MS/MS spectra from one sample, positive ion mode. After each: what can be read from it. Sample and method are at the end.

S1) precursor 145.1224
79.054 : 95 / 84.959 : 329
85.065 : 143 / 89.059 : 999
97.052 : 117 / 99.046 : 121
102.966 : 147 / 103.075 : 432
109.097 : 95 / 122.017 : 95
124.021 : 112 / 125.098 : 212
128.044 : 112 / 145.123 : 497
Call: Ion C8H17O2+, likely [M+H]+ of C8H16O2; structure open. Confidence 0.91. RT 212 s.
Assigned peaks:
79.054 C6H7+ (loss of C2H10O2)
85.065 C5H9O+ (loss of C3H8O)
103.075 C5H11O2+ (loss of C3H6)
145.123 C8H17O2+ precursor
Structure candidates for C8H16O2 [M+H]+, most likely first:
0.38 octanoate, CCCCCCCC(=O)O
0.10 Methyl heptanoate, CCCCCCC(=O)OC
0.10 Hexyl acetate, CCCCCCOC(C)=O
0.42 not listed

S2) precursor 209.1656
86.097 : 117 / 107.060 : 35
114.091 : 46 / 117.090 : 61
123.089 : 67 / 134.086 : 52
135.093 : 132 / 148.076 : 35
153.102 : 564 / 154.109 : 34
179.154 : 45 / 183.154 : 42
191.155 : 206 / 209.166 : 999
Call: Ion C12H21N2O+, likely [M+H]+ of C12H20N2O; structure open. Confidence 0.90. RT 184 s.
Assigned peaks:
86.097 C5H12N+ (loss of C7H9NO)
107.060 C6H7N2+ (loss of C6H14O)
114.091 C6H12NO+ (loss of C6H9N)
135.093 C8H11N2+ (loss of C4H10O)
153.102 C8H13N2O+ (loss of C4H8)
179.154 C11H19N2+ (loss of CH2O)
191.155 C12H19N2+ (loss of H2O)
209.166 C12H21N2O+ precursor
Structure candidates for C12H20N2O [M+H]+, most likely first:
0.09 [4-[butyl(methyl)amino]-6-methyl-3-pyridinyl]methanol, CCCCN(C)c1cc(C)ncc1CO
0.09 Cc1cc(N(C)CC(C)C)c(CO)cn1
0.82 not listed

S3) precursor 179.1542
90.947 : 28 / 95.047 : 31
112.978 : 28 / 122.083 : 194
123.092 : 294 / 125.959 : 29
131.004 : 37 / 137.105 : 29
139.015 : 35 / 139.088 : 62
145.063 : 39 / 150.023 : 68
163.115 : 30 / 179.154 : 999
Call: Ion C11H19N2+, likely [M+H]+ of C11H18N2; structure open. Confidence 0.94. RT 220 s.
Assigned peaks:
123.092 C7H11N2+ (loss of C4H8)
179.154 C11H19N2+ precursor
Structure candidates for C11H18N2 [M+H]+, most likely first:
0.38 Cc1cnc(C)c(CCC(C)C)n1
0.62 not listed

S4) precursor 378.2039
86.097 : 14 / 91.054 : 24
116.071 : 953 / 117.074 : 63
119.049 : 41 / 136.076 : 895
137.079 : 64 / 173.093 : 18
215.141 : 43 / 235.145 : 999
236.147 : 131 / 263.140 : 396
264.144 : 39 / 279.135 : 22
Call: Ion formula C19H28N3O5+; adduct and structure open. Likely class: Carboxylic acids and derivatives. Confidence 1.00. RT 81 s.
Assigned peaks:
116.071 C5H10NO2+
119.049 C8H7O+
136.076 C8H10NO+
235.145 C13H19N2O2+ (loss of C6H9NO3)
263.140 C14H19N2O3+ (loss of C5H9NO2)

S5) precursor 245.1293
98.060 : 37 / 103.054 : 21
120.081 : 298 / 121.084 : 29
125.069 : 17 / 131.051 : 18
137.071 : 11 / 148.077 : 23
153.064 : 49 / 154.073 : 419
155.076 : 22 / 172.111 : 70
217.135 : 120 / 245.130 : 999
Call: Ion formula C14H17N2O2+; adduct and structure open. Likely class: Carboxylic acids and derivatives. Confidence 1.00. RT 152 s.
Assigned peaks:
98.060 C5H8NO+ (loss of C9H9NO)
103.054 C8H7+ (loss of C6H10N2O2)
120.081 C8H10N+ (loss of C6H7NO2)
153.064 C7H9N2O2+ (loss of C7H8)
172.111 C12H14N+ (loss of C2H3NO2)
217.135 C13H17N2O+ (loss of CO)
245.130 C14H17N2O2+ precursor

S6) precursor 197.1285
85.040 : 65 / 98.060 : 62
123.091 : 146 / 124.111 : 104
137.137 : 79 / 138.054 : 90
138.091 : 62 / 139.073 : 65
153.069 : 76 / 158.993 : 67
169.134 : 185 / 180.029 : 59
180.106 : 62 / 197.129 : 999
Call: Ion formula C10H17N2O2+; adduct and structure open. Confidence 0.90. RT 442 s.
Assigned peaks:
85.040 C3H5N2O+ (loss of C7H12O)
98.060 C5H8NO+ (loss of C5H9NO)
123.091 C7H11N2+ (loss of C3H6O2)
124.111 C8H14N+ (loss of C2H3NO2)
138.054 C7H8NO2+ (loss of C3H9N)
138.091 C8H12NO+ (loss of C2H5NO)
169.134 C9H17N2O+ (loss of CO)
197.129 C10H17N2O2+ precursor

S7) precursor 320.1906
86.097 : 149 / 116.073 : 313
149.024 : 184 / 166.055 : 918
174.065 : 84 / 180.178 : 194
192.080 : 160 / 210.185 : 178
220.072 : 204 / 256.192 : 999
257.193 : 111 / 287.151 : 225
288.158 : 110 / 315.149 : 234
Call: Ion C15H30NO4S+, likely [M+H]+ of C15H29NO4S; structure open. Likely class: Carboxylic acids and derivatives. Confidence 0.97. RT 196 s.
Assigned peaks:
86.097 C5H12N+
166.055 C5H12NO3S+ (loss of C10H18O)
210.185 C13H24NO+ (loss of C2H6O3S)
256.192 C14H26NO3+ (loss of CH4OS)
Structure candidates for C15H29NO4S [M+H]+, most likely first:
0.16 2-(decanoylamino)-4-methylsulfinylbutanoic acid, CCCCCCCCCC(=O)NC(CCS(C)=O)C(=O)O (in silico)
0.84 not listed

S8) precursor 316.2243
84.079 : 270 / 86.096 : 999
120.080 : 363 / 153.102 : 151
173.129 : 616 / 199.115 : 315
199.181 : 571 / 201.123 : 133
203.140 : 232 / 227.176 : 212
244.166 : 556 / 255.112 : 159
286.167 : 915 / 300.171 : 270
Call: Ion C15H30N3O4+, likely [M+H]+ of C15H29N3O4; structure open. Confidence 0.98. RT 101 s.
Assigned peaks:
84.079 C5H10N+
86.096 C5H12N+
120.080 C8H10N+ (loss of C7H20N2O4)
153.102 C8H13N2O+ (loss of C7H17NO3)
173.129 C8H17N2O2+ (loss of C7H13NO2)
199.181 C11H23N2O+ (loss of C4H7NO3)
201.123 C9H17N2O3+ (loss of C6H13NO)
203.140 C9H19N2O3+ (loss of C6H11NO)
227.176 C12H23N2O2+ (loss of C3H7NO2)
244.166 C11H22N3O3+ (loss of C4H8O)

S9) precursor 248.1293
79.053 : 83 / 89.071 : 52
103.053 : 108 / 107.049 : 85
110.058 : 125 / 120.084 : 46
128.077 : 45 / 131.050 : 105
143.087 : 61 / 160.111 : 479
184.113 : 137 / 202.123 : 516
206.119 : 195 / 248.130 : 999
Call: Ion C14H18NO3+, likely [M+H]+ of C14H17NO3; structure open. Likely class: Carboxylic acids and derivatives. Confidence 0.94. RT 181 s.
Assigned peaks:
79.053 C6H7+ (loss of C8H11NO3)
103.053 C8H7+ (loss of C6H11NO3)
107.049 C7H7O+ (loss of C7H11NO2)
131.050 C9H7O+ (loss of C5H11NO2)
143.087 C11H11+ (loss of C3H7NO3)
160.111 C11H14N+ (loss of C3H4O3)
184.113 C13H14N+ (loss of CH2O2 + H2O)
202.123 C13H16NO+ (loss of CH2O2)
206.119 C12H16NO2+ (loss of C2H2O)
248.130 C14H18NO3+ precursor
Structure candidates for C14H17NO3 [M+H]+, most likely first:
0.44 2-(4-oxopent-2-en-2-ylamino)-3-phenylpropanoic acid, CC(=O)C=C(C)NC(Cc1ccccc1)C(=O)O
0.56 not listed

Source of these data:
Organism: Klebsiella pneumoniae
Instrument: maXis 4G
Study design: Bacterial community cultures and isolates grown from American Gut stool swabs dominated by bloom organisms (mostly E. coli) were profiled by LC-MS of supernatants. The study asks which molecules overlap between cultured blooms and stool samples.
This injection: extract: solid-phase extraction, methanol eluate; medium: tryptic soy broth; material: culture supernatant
Study: AMG Bloom Attack
MassIVE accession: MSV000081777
